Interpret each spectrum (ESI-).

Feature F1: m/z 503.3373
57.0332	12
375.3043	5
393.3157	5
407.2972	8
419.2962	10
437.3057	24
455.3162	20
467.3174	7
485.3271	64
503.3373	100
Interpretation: Ion C30H47O6-, likely [M-H]- of C30H48O6; structure open. Class: Prenol lipids. (p = 0.96).
Annotated peaks: 393.3157: C28H41O-; 419.2962: C29H39O2-; 437.3057: C29H41O3-; 455.3162: C29H43O4-; 467.3174: C30H43O4-; 485.3271: C30H45O5-; 503.3373: precursor

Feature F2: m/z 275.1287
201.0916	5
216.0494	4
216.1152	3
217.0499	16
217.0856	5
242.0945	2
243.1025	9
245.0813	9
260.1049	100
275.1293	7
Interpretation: Ion C16H19O4-, likely [M-H]- of C16H20O4; structure open. (p = 0.99).
Annotated peaks: 201.0916: C13H13O2-; 217.0499: C12H9O4-; 243.1025: C15H15O3-; 245.0813: C14H13O4-; 260.1049: C15H16O4-•; 275.1293: precursor

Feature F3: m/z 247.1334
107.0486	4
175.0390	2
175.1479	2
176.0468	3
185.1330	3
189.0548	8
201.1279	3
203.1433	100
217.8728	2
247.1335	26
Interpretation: Composition C15H19O3-; not identified further. (p = 1.00).
Annotated peaks: 189.0548: C11H9O3-; 203.1433: C14H19O-; 247.1335: precursor

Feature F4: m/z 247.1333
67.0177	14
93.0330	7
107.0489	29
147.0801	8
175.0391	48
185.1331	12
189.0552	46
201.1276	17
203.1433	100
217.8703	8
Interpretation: Composition C15H19O3-; not identified further. (p = 1.00).
Annotated peaks: 175.0391: C10H7O3-; 185.1331: C14H17-; 189.0552: C11H9O3-; 201.1276: C14H17O-; 203.1433: C14H19O-

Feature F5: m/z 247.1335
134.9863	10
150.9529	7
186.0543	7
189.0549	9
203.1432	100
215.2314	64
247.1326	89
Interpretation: Composition C15H19O3-; not identified further. (p = 0.95).
Annotated peaks: 189.0549: C11H9O3-; 203.1432: C14H19O-; 247.1326: precursor

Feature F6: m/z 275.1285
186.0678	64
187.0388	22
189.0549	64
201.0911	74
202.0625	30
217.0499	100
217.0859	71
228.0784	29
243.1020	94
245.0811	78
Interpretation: Composition C16H19O4-; not identified further. Class: Prenol lipids. (p = 1.00).
Annotated peaks: 186.0678: C12H10O2-•; 189.0549: C11H9O3-; 201.0911: C13H13O2-; 217.0499: C12H9O4-; 228.0784: C14H12O3-•; 243.1020: C15H15O3-; 245.0811: C14H13O4-

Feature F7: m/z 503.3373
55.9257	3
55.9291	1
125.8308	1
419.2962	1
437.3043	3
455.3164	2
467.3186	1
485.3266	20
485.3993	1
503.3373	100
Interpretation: Ion C30H47O6-, likely [M-H]- of C30H48O6; structure open. Class: Prenol lipids. (p = 0.99).
Annotated peaks: 419.2962: C29H39O2-; 455.3164: C29H43O4-; 485.3266: C30H45O5-; 503.3373: precursor

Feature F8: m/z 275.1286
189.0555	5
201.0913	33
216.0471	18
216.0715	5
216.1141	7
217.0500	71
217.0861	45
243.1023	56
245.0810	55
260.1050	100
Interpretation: Composition C16H19O4-; not identified further. (p = 1.00).
Annotated peaks: 189.0555: C11H9O3-; 201.0913: C13H13O2-; 217.0500: C12H9O4-; 217.0861: C13H13O3-; 243.1023: C15H15O3-; 245.0810: C14H13O4-; 260.1050: C15H16O4-•

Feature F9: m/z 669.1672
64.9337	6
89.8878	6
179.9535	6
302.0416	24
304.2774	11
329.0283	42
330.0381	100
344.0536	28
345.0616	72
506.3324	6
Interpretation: Ion C29H33O18-, likely [M-H]- of C29H34O18; structure open. Class: Flavonoids. (p = 0.97).
Possible structures for C29H34O18 [M-H]- (probability): 11% COc1cc(-c2oc3cc(O)c(OC)c(O)c3c(=O)c2OC2OC(COC3OC(CO)C(O)C(O)C3O)C(O)C(O)C2O)ccc1O; 89% not listed
Annotated peaks: 330.0381: C16H10O8-•; 344.0536: C17H12O8-•; 345.0616: C17H13O8-

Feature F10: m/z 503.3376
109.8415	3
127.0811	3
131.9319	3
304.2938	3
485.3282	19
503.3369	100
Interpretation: Composition C30H47O6-; not identified further. (p = 0.93).
Annotated peaks: 485.3282: C30H45O5-; 503.3369: precursor

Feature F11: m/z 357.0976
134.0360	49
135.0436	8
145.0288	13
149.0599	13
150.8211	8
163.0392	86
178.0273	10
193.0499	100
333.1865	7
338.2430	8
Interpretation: Composition C19H17O7-; not identified further. Class: Cinnamic acids and derivatives. (p = 1.00).
Annotated peaks: 145.0288: C9H5O2-; 149.0599: C9H9O2-; 163.0392: C9H7O3-; 178.0273: C9H6O4-•; 193.0499: C10H9O4-

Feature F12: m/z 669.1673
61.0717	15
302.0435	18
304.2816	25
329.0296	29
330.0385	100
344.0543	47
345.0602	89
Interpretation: Ion C29H33O18-, likely [M-H]- of C29H34O18; structure open. Class: Flavonoids. (p = 0.97).
Possible structures for C29H34O18 [M-H]- (probability): 11% COc1cc(-c2oc3cc(O)c(OC)c(O)c3c(=O)c2OC2OC(COC3OC(CO)C(O)C(O)C3O)C(O)C(O)C2O)ccc1O; 89% not listed
Annotated peaks: 302.0435: C15H10O7-•; 329.0296: C16H9O8-; 330.0385: C16H10O8-•; 344.0543: C17H12O8-•

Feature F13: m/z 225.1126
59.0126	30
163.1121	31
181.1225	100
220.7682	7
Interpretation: Ion C12H17O4-, likely [M-H]- of C12H18O4; structure open. (p = 0.98).
Annotated peaks: 163.1121: C11H15O-; 181.1225: C11H17O2-

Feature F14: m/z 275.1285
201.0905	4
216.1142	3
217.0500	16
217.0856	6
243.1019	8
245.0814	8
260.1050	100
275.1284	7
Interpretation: Ion C16H19O4-, likely [M-H]- of C16H20O4; structure open. (p = 0.99).
Annotated peaks: 217.0500: C12H9O4-; 243.1019: C15H15O3-; 245.0814: C14H13O4-; 260.1050: C15H16O4-•; 275.1284: precursor

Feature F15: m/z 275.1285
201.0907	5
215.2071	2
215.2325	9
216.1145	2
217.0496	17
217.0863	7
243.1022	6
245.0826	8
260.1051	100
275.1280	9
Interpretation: Ion C16H19O4-, likely [M-H]- of C16H20O4; structure open. (p = 0.98).
Annotated peaks: 217.0863: C13H13O3-; 243.1022: C15H15O3-; 245.0826: C14H13O4-; 260.1051: C15H16O4-•; 275.1280: precursor

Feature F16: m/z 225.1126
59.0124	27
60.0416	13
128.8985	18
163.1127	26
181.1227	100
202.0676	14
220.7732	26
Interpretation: Ion C12H17O4-, likely [M-H]- of C12H18O4; structure open. (p = 0.94).
Annotated peaks: 163.1127: C11H15O-; 181.1227: C11H17O2-

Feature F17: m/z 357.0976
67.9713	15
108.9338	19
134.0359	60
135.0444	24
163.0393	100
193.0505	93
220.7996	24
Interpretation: Composition C19H17O7-; not identified further. Class: Cinnamic acids and derivatives. (p = 1.00).
Annotated peaks: 135.0444: C8H7O2-; 163.0393: C9H7O3-; 193.0505: C10H9O4-

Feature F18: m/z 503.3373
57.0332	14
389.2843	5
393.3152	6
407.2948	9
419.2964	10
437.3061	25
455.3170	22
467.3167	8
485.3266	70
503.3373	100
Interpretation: Ion C30H47O6-, likely [M-H]- of C30H48O6; structure open. Class: Prenol lipids. (p = 0.96).
Annotated peaks: 389.2843: C28H37O-; 393.3152: C28H41O-; 407.2948: C28H39O2-; 419.2964: C29H39O2-; 437.3061: C29H41O3-; 455.3170: C29H43O4-; 467.3167: C30H43O4-; 485.3266: C30H45O5-; 503.3373: precursor

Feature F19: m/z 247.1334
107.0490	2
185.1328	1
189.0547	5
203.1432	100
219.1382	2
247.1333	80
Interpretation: Composition C15H19O3-; not identified further. (p = 1.00).
Annotated peaks: 203.1432: C14H19O-; 247.1333: precursor

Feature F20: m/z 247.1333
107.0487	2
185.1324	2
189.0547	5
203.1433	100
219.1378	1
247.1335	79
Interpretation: Composition C15H19O3-; not identified further. (p = 1.00).
Annotated peaks: 203.1433: C14H19O-; 247.1335: precursor
